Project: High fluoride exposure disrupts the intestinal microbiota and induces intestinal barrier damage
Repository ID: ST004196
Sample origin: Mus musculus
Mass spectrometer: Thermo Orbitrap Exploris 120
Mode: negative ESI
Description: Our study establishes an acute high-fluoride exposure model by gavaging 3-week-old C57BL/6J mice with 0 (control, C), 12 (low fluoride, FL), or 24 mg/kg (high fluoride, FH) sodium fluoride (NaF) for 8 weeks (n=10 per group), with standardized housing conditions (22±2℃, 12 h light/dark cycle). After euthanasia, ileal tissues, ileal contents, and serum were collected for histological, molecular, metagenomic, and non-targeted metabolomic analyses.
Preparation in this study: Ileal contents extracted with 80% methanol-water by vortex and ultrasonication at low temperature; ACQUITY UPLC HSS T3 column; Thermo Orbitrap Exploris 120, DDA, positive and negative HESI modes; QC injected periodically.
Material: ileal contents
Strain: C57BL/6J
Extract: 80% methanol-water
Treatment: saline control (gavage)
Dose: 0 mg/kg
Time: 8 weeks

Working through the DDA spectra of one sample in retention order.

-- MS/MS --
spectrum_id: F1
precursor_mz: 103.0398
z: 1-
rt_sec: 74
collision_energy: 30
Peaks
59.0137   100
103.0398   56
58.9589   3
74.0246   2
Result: Composition C4H7O3-; not identified further. Confidence 1.00.

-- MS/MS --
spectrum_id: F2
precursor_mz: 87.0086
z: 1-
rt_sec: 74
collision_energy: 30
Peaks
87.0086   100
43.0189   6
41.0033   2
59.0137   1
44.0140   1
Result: Assigned ions: 59.0137 C2H3O2-, 43.0189 C2H3O-, 41.0033 C2HO-. Composition C3H3O3-; not identified further. Confidence 1.00.

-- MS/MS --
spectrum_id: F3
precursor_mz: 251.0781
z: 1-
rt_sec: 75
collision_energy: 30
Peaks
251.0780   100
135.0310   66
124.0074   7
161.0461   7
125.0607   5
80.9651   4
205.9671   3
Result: Peaks explained: 161.0461 C7H5N4O-, 135.0310 C5H3N4O-, 125.0607 C7H9O2-. Composition C10H11N4O4-; not identified further. Likely class: Purine nucleosides. Confidence 1.00.

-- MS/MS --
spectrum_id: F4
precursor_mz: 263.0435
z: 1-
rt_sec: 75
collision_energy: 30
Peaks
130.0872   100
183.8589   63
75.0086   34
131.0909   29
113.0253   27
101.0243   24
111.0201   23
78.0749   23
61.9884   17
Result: Assigned ions: 130.0872 C6H12NO2-, 75.0086 C2H3O3-. Composition C9H12ClN2O5-; not identified further. Confidence 0.97.

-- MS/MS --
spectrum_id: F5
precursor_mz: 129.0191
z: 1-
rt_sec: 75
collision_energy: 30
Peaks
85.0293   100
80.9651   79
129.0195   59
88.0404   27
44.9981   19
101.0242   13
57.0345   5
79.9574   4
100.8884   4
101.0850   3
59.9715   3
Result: Main product ions: 85.0293 C4H5O2-, 44.9981 CHO2-. C5H5O4-; most likely C5H6O4 as [M-H]-. No structure assigned. Confidence 0.96.
Possible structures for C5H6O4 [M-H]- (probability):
2-methyl-3,4-dioxobutanoic acid, CC(C(=O)O)C(=O)C=O 7%
Citraconic acid, CC(=CC(=O)O)C(=O)O 6%
none of these 87%
